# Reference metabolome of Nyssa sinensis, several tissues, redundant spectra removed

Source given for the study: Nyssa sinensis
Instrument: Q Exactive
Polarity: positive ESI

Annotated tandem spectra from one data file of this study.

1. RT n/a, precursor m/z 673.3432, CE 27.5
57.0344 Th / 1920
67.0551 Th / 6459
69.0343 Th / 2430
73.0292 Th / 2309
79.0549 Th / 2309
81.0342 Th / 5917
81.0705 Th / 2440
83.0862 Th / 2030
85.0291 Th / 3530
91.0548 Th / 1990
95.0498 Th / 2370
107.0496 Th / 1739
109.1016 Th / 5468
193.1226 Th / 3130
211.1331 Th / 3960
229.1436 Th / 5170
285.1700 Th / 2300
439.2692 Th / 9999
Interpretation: Composition C33H53O14+; not identified further. Confidence 0.96.
Assigned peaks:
439.2692 C24H39O7+
285.1700 C15H25O5+
229.1436 C12H21O4+
211.1331 C12H19O3+
193.1226 C12H17O2+
109.1016 C8H13+
107.0496 C7H7O+
95.0498 C6H7O+
91.0548 C7H7+
85.0291 C4H5O2+
83.0862 C6H11+
81.0705 C6H9+
81.0342 C5H5O+
79.0549 C6H7+
73.0292 C3H5O2+
69.0343 C4H5O+
67.0551 C5H7+
57.0344 C3H5O+

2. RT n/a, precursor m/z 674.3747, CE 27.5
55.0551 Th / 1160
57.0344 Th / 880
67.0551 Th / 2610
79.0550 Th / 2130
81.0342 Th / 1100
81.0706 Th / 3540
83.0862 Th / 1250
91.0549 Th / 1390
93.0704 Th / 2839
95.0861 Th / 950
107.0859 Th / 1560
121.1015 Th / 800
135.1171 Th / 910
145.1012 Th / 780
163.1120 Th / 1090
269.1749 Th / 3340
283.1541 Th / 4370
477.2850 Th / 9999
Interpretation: Ion C33H56NO13+, likely [M+NH4]+ of C33H52O13; structure open. Confidence 0.96.
Assigned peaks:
477.2850 C27H41O7+ loss of C6H15NO6
283.1541 C15H23O5+
269.1749 C15H25O4+
163.1120 C11H15O+
145.1012 C11H13+
135.1171 C10H15+
121.1015 C9H13+
107.0859 C8H11+
95.0861 C7H11+
93.0704 C7H9+
91.0549 C7H7+
83.0862 C6H11+
81.0706 C6H9+
81.0342 C5H5O+
79.0550 C6H7+
67.0551 C5H7+
57.0344 C3H5O+
55.0551 C4H7+

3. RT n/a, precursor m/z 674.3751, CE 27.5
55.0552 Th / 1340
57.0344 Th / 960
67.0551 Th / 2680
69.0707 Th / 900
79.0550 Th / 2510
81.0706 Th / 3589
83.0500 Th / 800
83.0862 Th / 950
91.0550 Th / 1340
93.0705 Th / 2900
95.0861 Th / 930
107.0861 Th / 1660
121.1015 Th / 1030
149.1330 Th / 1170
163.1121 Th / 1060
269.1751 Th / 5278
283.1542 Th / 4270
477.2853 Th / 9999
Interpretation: Ion C33H56NO13+, likely [M+NH4]+ of C33H52O13; structure open. Confidence 0.96.
Assigned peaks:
477.2853 C27H41O7+ loss of C6H15NO6
283.1542 C15H23O5+
269.1751 C15H25O4+
163.1121 C11H15O+
149.1330 C11H17+
121.1015 C9H13+
107.0861 C8H11+
95.0861 C7H11+
93.0705 C7H9+
91.0550 C7H7+
83.0862 C6H11+
83.0500 C5H7O+
81.0706 C6H9+
79.0550 C6H7+
69.0707 C5H9+
67.0551 C5H7+
57.0344 C3H5O+
55.0552 C4H7+

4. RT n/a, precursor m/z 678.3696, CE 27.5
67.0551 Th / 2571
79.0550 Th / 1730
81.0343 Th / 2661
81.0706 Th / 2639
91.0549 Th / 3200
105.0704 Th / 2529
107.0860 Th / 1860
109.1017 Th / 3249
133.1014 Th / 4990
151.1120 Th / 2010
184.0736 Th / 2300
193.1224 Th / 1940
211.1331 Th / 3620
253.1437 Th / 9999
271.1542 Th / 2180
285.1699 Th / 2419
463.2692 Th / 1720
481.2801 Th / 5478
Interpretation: Ion C32H56NO14+, likely [M+NH4]+ of C32H52O14; structure open. Confidence 0.97.
Assigned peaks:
481.2801 C26H41O8+ loss of C6H15NO6
285.1699 C15H25O5+
271.1542 C14H23O5+
253.1437 C14H21O4+
211.1331 C12H19O3+
193.1224 C12H17O2+
184.0736 C9H12O4+•
151.1120 C10H15O+
133.1014 C10H13+
109.1017 C8H13+
107.0860 C8H11+
105.0704 C8H9+
91.0549 C7H7+
81.0706 C6H9+
81.0343 C5H5O+
79.0550 C6H7+
67.0551 C5H7+

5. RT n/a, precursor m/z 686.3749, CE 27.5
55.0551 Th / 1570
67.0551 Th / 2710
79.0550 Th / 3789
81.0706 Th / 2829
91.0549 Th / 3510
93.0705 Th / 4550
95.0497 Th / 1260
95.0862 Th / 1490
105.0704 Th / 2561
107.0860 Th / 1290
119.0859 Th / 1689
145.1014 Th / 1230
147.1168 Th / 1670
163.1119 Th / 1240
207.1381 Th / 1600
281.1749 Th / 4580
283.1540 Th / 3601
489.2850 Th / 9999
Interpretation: Ion C34H56NO13+, likely [M+NH4]+ of C34H52O13; structure open. Confidence 0.91.
Assigned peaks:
489.2850 C28H41O7+ loss of C6H15NO6
283.1540 C15H23O5+
281.1749 C16H25O4+
207.1381 C13H19O2+
163.1119 C11H15O+
147.1168 C11H15+
145.1014 C11H13+
119.0859 C9H11+
107.0860 C8H11+
105.0704 C8H9+
95.0862 C7H11+
95.0497 C6H7O+
93.0705 C7H9+
91.0549 C7H7+
81.0706 C6H9+
79.0550 C6H7+
67.0551 C5H7+
55.0551 C4H7+

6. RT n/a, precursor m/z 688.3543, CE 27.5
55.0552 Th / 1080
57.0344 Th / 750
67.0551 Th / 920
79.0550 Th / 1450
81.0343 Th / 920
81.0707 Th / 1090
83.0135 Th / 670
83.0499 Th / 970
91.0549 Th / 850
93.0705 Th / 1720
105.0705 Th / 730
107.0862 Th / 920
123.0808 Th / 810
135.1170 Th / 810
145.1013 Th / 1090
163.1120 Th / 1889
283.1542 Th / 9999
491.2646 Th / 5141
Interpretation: Ion C33H54NO14+, likely [M+NH4]+ of C33H50O14; structure open. Confidence 0.94.
Assigned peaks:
491.2646 C27H39O8+ loss of C6H15NO6
283.1542 C15H23O5+
163.1120 C11H15O+
145.1013 C11H13+
135.1170 C10H15+
123.0808 C8H11O+
107.0862 C8H11+
105.0705 C8H9+
93.0705 C7H9+
91.0549 C7H7+
83.0499 C5H7O+
83.0135 C4H3O2+
81.0707 C6H9+
81.0343 C5H5O+
79.0550 C6H7+
67.0551 C5H7+
57.0344 C3H5O+
55.0552 C4H7+

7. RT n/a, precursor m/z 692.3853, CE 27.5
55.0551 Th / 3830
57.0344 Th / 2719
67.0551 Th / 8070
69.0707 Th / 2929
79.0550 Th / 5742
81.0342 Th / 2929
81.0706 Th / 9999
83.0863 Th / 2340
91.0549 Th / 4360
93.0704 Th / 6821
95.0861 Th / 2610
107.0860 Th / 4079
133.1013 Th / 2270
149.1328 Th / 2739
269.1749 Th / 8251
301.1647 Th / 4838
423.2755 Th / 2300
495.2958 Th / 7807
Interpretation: Ion C33H58NO14+, likely [M+NH4]+ of C33H54O14; structure open. Confidence 0.93.
Assigned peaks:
495.2958 C27H43O8+ loss of C6H15NO6
423.2755 C24H39O6+
301.1647 C15H25O6+
269.1749 C15H25O4+
149.1328 C11H17+
133.1013 C10H13+
107.0860 C8H11+
95.0861 C7H11+
93.0704 C7H9+
91.0549 C7H7+
83.0863 C6H11+
81.0706 C6H9+
81.0342 C5H5O+
79.0550 C6H7+
69.0707 C5H9+
67.0551 C5H7+
57.0344 C3H5O+
55.0551 C4H7+

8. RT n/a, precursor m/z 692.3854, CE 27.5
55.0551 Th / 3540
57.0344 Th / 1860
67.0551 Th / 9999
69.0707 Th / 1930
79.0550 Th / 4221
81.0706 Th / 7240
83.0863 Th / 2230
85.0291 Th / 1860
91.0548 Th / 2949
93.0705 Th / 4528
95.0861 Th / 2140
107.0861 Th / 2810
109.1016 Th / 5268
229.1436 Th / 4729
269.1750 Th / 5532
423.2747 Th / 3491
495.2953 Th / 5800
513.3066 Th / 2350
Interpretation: Ion C33H58NO14+, likely [M+NH4]+ of C33H54O14; structure open. Confidence 0.95.
Assigned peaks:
513.3066 C27H45O9+ loss of C6H13NO5
495.2953 C27H43O8+ loss of C6H15NO6
423.2747 C24H39O6+
269.1750 C15H25O4+
229.1436 C12H21O4+
109.1016 C8H13+
107.0861 C8H11+
95.0861 C7H11+
93.0705 C7H9+
91.0548 C7H7+
85.0291 C4H5O2+
83.0863 C6H11+
81.0706 C6H9+
79.0550 C6H7+
69.0707 C5H9+
67.0551 C5H7+
57.0344 C3H5O+
55.0551 C4H7+

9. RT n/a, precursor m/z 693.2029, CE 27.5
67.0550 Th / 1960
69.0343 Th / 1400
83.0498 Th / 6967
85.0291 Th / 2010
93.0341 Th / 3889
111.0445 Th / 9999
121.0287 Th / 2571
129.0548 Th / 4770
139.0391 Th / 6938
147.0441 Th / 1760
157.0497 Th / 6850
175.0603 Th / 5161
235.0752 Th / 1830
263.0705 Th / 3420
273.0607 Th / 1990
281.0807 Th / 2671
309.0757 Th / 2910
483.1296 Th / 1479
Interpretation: Ion C32H37O17+, likely [M+H]+ of C32H36O17; structure open. Confidence 0.94.
Assigned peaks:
483.1296 C25H23O10+
309.0757 C18H13O5+
281.0807 C17H13O4+
273.0607 C11H13O8+
263.0705 C17H11O3+
235.0752 C16H11O2+
175.0603 C7H11O5+
157.0497 C7H9O4+
147.0441 C9H7O2+
139.0391 C7H7O3+
129.0548 C6H9O3+
121.0287 C7H5O2+
111.0445 C6H7O2+
93.0341 C6H5O+
85.0291 C4H5O2+
83.0498 C5H7O+
69.0343 C4H5O+
67.0550 C5H7+

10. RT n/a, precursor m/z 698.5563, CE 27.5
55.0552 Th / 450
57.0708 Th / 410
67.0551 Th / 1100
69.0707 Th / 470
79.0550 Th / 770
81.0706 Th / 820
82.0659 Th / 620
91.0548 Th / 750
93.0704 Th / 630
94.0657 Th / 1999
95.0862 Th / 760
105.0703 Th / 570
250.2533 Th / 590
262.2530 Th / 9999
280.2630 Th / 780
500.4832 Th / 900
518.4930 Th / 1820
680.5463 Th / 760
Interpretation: Ion C40H76NO8+, likely [M+H]+ of C40H75NO8; structure open. Likely class: Sphingolipids. Confidence 0.98.
Assigned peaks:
680.5463 C40H74NO7+ loss of H2O
518.4930 C34H64NO2+ loss of C6H12O6
500.4832 C34H62NO+ loss of C6H14O7
280.2630 C18H34NO+
262.2530 C18H32N+
250.2533 C17H32N+
105.0703 C8H9+
95.0862 C7H11+
94.0657 C6H8N+
93.0704 C7H9+
91.0548 C7H7+
82.0659 C5H8N+
81.0706 C6H9+
79.0550 C6H7+
69.0707 C5H9+
67.0551 C5H7+
57.0708 C4H9+
55.0552 C4H7+

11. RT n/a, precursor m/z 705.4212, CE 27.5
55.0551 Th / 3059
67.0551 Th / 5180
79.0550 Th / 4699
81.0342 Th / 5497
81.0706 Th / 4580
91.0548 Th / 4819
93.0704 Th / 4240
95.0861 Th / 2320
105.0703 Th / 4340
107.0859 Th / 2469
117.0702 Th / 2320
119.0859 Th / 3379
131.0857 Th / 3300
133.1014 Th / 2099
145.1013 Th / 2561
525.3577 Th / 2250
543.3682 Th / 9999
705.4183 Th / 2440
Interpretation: Composition C39H61O11+; not identified further. Confidence 0.96.
Assigned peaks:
705.4183 C39H61O11+ (precursor)
543.3682 C33H51O6+ loss of C6H10O5
525.3577 C33H49O5+ loss of C6H12O6
145.1013 C11H13+
133.1014 C10H13+
131.0857 C10H11+
119.0859 C9H11+
117.0702 C9H9+
107.0859 C8H11+
105.0703 C8H9+
95.0861 C7H11+
93.0704 C7H9+
91.0548 C7H7+
81.0706 C6H9+
81.0342 C5H5O+
79.0550 C6H7+
67.0551 C5H7+
55.0551 C4H7+

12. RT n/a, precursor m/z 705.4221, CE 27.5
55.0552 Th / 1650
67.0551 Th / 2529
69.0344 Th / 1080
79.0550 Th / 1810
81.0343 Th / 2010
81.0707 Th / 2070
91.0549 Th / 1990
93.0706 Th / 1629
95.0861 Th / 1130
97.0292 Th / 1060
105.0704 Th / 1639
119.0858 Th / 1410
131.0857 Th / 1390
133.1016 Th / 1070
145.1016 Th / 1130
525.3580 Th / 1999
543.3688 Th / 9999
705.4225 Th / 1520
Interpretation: Composition C39H61O11+; not identified further. Confidence 0.96.
Assigned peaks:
705.4225 C39H61O11+ (precursor)
543.3688 C33H51O6+ loss of C6H10O5
525.3580 C33H49O5+ loss of C6H12O6
145.1016 C11H13+
133.1016 C10H13+
131.0857 C10H11+
119.0858 C9H11+
105.0704 C8H9+
97.0292 C5H5O2+
95.0861 C7H11+
93.0706 C7H9+
91.0549 C7H7+
81.0707 C6H9+
81.0343 C5H5O+
79.0550 C6H7+
69.0344 C4H5O+
67.0551 C5H7+
55.0552 C4H7+

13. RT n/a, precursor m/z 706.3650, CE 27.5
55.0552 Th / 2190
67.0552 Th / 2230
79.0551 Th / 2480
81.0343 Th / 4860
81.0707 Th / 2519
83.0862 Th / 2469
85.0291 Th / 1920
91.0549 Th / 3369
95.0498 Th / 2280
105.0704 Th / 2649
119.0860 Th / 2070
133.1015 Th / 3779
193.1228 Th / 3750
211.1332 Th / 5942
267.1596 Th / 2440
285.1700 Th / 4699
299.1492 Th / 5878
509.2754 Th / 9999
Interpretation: Ion C33H56NO15+, likely [M+NH4]+ of C33H52O15; structure open. Confidence 0.98.
Assigned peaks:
509.2754 C27H41O9+ loss of C6H15NO6
299.1492 C15H23O6+
285.1700 C15H25O5+
267.1596 C15H23O4+
211.1332 C12H19O3+
193.1228 C12H17O2+
133.1015 C10H13+
119.0860 C9H11+
105.0704 C8H9+
95.0498 C6H7O+
91.0549 C7H7+
85.0291 C4H5O2+
83.0862 C6H11+
81.0707 C6H9+
81.0343 C5H5O+
79.0551 C6H7+
67.0552 C5H7+
55.0552 C4H7+

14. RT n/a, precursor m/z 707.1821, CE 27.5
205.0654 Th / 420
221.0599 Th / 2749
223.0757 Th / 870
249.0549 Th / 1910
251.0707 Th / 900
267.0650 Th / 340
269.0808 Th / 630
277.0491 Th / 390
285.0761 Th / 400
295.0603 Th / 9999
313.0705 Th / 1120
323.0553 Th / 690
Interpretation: Composition C32H35O18+; not identified further. Confidence 0.98.
Assigned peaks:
323.0553 C18H11O6+
313.0705 C17H13O6+
295.0603 C17H11O5+
285.0761 C16H13O5+
269.0808 C16H13O4+
251.0707 C16H11O3+
249.0549 C16H9O3+
223.0757 C15H11O2+
221.0599 C15H9O2+
205.0654 C15H9O+

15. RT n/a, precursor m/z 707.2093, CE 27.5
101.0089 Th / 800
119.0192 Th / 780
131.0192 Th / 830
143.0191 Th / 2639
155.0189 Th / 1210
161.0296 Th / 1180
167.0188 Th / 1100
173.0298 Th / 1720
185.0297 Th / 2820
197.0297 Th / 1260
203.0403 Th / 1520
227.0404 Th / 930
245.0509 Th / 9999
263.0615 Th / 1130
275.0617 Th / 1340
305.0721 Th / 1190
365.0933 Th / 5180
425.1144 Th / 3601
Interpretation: No confident match or formula.

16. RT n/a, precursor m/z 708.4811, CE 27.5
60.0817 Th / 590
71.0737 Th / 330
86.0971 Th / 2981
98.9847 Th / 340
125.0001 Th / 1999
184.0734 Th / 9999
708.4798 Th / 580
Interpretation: Composition C36H71NO10P+; not identified further. Likely class: Glycerophospholipids. Confidence 0.97.
Assigned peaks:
708.4798 C36H71NO10P+ (precursor)
184.0734 C5H15NO4P+
125.0001 C2H6O4P+
86.0971 C5H12N+
60.0817 C3H10N+

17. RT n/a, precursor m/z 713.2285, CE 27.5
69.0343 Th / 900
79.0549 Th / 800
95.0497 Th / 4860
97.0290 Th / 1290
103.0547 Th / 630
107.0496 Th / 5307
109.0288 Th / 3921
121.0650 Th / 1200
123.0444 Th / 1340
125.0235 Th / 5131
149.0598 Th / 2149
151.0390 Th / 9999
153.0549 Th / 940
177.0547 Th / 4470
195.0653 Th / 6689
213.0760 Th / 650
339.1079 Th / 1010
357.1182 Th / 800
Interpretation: Composition C32H41O18+; not identified further. Confidence 0.99.
Assigned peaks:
357.1182 C16H21O9+
339.1079 C16H19O8+
213.0760 C10H13O5+
195.0653 C10H11O4+
177.0547 C10H9O3+
153.0549 C8H9O3+
151.0390 C8H7O3+
149.0598 C9H9O2+
125.0235 C6H5O3+
123.0444 C7H7O2+
121.0650 C8H9O+
109.0288 C6H5O2+
107.0496 C7H7O+
103.0547 C8H7+
97.0290 C5H5O2+
95.0497 C6H7O+
79.0549 C6H7+
69.0343 C4H5O+

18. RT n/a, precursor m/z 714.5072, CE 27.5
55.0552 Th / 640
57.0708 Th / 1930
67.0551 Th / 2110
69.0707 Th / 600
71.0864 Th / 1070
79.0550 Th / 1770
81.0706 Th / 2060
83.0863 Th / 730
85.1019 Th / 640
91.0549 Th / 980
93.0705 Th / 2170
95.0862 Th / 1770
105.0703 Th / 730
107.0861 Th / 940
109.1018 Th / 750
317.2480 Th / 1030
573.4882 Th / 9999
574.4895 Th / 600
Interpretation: PE 34:3, C39H72NO8P, [M+H]+; phosphatidylethanolamine by its class-specific fragments.
Assigned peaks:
573.4882 C37H65O4+ loss of C2H8NO4P
317.2480 C21H33O2+
109.1018 C8H13+
107.0861 C8H11+
105.0703 C8H9+
95.0862 C7H11+
93.0705 C7H9+
91.0549 C7H7+
85.1019 C6H13+
83.0863 C6H11+
81.0706 C6H9+
79.0550 C6H7+
71.0864 C5H11+
69.0707 C5H9+
67.0551 C5H7+
57.0708 C4H9+
55.0552 C4H7+

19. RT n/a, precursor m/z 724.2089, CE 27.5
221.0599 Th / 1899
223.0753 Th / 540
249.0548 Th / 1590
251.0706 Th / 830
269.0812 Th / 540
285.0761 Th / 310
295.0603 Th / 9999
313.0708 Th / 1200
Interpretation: Ion C32H38NO18+, likely [M+NH4]+ of C32H34O18; structure open. Confidence 0.95.
Possible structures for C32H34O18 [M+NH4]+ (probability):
O=C(OC1CC(O)(C(=O)O)CC(O)C1O)C1=Cc2cc(O)c(O)cc2C(c2ccc(O)c(O)c2)C1C(=O)OC1CC(O)(C(=O)O)CC(O)C1O: 0.13
O=C(C=Cc1ccc(O)c2c1C(C(=O)OC1CC(O)(C(=O)O)CC(O)C1O)C(c1ccc(O)c(O)c1)O2)OC1CC(O)(C(=O)O)CC(O)C1O: 0.06
O=C(C=Cc1cc(O)c2c(c1)C(C(=O)OC1CC(O)(C(=O)O)CC(O)C1O)C(c1ccc(O)c(O)c1)O2)OC1CC(O)(C(=O)O)CC(O)C1O: 0.05
not listed: 0.76
Assigned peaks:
313.0708 C17H13O6+
295.0603 C17H11O5+
269.0812 C16H13O4+
251.0706 C16H11O3+
249.0548 C16H9O3+
223.0753 C15H11O2+
221.0599 C15H9O2+

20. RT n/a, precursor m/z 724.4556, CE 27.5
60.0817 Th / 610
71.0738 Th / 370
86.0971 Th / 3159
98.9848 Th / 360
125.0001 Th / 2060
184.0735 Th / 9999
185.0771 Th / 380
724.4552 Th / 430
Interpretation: Not annotated.

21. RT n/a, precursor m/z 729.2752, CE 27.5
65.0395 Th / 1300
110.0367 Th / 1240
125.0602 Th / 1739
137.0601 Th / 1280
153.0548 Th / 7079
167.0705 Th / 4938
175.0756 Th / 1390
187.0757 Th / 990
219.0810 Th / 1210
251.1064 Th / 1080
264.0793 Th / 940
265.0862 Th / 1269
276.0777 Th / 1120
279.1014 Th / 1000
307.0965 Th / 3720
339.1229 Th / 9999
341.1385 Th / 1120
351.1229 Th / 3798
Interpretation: Composition C37H45O15+; not identified further. Confidence 0.93.
Assigned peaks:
351.1229 C21H19O5+
341.1385 C20H21O5+
339.1229 C20H19O5+
307.0965 C19H15O4+
279.1014 C18H15O3+
276.0777 C18H12O3+•
265.0862 C17H13O3+
251.1064 C17H15O2+
219.0810 C16H11O+
187.0757 C12H11O2+
175.0756 C11H11O2+
167.0705 C9H11O3+
153.0548 C8H9O3+
137.0601 C8H9O2+
125.0602 C7H9O2+
110.0367 C6H6O2+•
65.0395 C5H5+

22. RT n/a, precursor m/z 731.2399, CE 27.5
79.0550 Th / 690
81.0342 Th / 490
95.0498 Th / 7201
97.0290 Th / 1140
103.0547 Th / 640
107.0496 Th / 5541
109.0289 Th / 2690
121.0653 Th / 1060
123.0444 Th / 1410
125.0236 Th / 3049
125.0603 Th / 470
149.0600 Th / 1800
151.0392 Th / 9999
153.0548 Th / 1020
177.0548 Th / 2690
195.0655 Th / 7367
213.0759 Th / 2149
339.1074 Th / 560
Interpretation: Ion formula probably C32H43O19+. Confidence 0.87.
Assigned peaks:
339.1074 C16H19O8+
213.0759 C10H13O5+
195.0655 C10H11O4+
177.0548 C10H9O3+
153.0548 C8H9O3+
151.0392 C8H7O3+
149.0600 C9H9O2+
125.0603 C7H9O2+
125.0236 C6H5O3+
123.0444 C7H7O2+
121.0653 C8H9O+
109.0289 C6H5O2+
107.0496 C7H7O+
103.0547 C8H7+
97.0290 C5H5O2+
95.0498 C6H7O+
81.0342 C5H5O+
79.0550 C6H7+

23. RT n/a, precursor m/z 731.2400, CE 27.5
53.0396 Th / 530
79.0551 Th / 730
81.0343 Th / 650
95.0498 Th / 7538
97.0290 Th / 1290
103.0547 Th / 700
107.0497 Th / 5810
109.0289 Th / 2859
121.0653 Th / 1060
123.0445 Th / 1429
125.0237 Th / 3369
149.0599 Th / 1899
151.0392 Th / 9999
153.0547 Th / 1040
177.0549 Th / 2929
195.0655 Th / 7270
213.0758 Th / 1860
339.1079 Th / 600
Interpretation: Ion formula probably C32H43O19+. Confidence 0.87.
Assigned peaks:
339.1079 C16H19O8+
213.0758 C10H13O5+
195.0655 C10H11O4+
177.0549 C10H9O3+
153.0547 C8H9O3+
151.0392 C8H7O3+
149.0599 C9H9O2+
125.0237 C6H5O3+
123.0445 C7H7O2+
121.0653 C8H9O+
109.0289 C6H5O2+
107.0497 C7H7O+
103.0547 C8H7+
97.0290 C5H5O2+
95.0498 C6H7O+
81.0343 C5H5O+
79.0551 C6H7+
53.0396 C4H5+

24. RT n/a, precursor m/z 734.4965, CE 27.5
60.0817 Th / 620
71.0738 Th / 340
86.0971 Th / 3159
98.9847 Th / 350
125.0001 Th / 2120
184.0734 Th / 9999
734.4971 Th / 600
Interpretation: Ion C38H73NO10P+, likely [M+H]+ of C38H72NO10P; structure open. Likely class: Glycerophospholipids. Confidence 0.93.
Assigned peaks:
734.4971 C38H73NO10P+ (precursor)
184.0734 C5H15NO4P+
125.0001 C2H6O4P+
86.0971 C5H12N+
60.0817 C3H10N+

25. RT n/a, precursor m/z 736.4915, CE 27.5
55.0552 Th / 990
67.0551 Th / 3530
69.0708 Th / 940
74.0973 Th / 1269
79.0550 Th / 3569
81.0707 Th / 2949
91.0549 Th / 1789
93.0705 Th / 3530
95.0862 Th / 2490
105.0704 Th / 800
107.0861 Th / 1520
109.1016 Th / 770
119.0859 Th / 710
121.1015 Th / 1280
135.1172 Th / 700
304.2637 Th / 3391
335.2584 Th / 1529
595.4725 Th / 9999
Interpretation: phosphatidylethanolamine; PE 36:6; C41H70NO8P; [M+H]+. Sum composition; the individual chains are not resolved.
Assigned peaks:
595.4725 C39H63O4+ loss of C2H8NO4P
335.2584 C21H35O3+
304.2637 C20H34NO+
135.1172 C10H15+
121.1015 C9H13+
119.0859 C9H11+
109.1016 C8H13+
107.0861 C8H11+
105.0704 C8H9+
95.0862 C7H11+
93.0705 C7H9+
91.0549 C7H7+
81.0707 C6H9+
79.0550 C6H7+
74.0973 C4H12N+
69.0708 C5H9+
67.0551 C5H7+
55.0552 C4H7+

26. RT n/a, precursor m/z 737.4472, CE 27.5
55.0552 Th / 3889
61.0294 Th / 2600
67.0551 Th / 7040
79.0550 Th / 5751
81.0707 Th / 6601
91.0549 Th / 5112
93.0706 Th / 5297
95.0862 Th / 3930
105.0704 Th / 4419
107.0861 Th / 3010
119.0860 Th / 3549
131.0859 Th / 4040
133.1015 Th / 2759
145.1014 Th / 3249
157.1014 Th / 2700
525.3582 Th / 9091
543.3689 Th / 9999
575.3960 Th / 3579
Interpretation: Composition C40H65O12+; not identified further. Confidence 0.95.
Assigned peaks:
575.3960 C34H55O7+ loss of C6H10O5
543.3689 C33H51O6+ loss of C7H14O6
525.3582 C33H49O5+
157.1014 C12H13+
145.1014 C11H13+
133.1015 C10H13+
131.0859 C10H11+
119.0860 C9H11+
107.0861 C8H11+
105.0704 C8H9+
95.0862 C7H11+
93.0706 C7H9+
91.0549 C7H7+
81.0707 C6H9+
79.0550 C6H7+
67.0551 C5H7+
61.0294 C2H5O2+
55.0552 C4H7+

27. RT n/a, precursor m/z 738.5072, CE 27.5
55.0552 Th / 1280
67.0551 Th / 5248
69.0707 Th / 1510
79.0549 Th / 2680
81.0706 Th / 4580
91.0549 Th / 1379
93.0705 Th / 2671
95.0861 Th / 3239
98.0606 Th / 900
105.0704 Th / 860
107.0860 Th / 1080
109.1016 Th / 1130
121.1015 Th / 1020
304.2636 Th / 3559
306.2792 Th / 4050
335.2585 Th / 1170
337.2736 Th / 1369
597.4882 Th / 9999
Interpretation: Level 3: PE 36:5 | C41H72NO8P | [M+H]+. Sum composition; the individual chains are not resolved.
Assigned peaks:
597.4882 C39H65O4+ loss of C2H8NO4P
337.2736 C21H37O3+
335.2585 C21H35O3+
306.2792 C20H36NO+
304.2636 C20H34NO+
121.1015 C9H13+
109.1016 C8H13+
107.0860 C8H11+
105.0704 C8H9+
98.0606 C5H8NO+
95.0861 C7H11+
93.0705 C7H9+
91.0549 C7H7+
81.0706 C6H9+
79.0549 C6H7+
69.0707 C5H9+
67.0551 C5H7+
55.0552 C4H7+

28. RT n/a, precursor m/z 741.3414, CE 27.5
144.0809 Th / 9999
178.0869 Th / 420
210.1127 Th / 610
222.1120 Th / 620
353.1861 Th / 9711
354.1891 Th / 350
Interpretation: Unknown.

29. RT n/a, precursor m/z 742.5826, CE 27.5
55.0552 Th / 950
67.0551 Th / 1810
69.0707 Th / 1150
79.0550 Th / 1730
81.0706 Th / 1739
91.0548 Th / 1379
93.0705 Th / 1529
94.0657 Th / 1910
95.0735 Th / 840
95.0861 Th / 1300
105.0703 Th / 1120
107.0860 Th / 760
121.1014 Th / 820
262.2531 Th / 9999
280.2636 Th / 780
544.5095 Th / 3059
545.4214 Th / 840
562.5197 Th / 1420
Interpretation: Ion C42H80NO9+, likely [M+H]+ of C42H79NO9; structure open. Likely class: Sphingolipids. Confidence 0.97.
Assigned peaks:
562.5197 C36H68NO3+ loss of C6H12O6
544.5095 C36H66NO2+ loss of C6H14O7
280.2636 C18H34NO+
262.2531 C18H32N+
121.1014 C9H13+
107.0860 C8H11+
105.0703 C8H9+
95.0861 C7H11+
94.0657 C6H8N+
93.0705 C7H9+
91.0548 C7H7+
81.0706 C6H9+
79.0550 C6H7+
69.0707 C5H9+
67.0551 C5H7+
55.0552 C4H7+
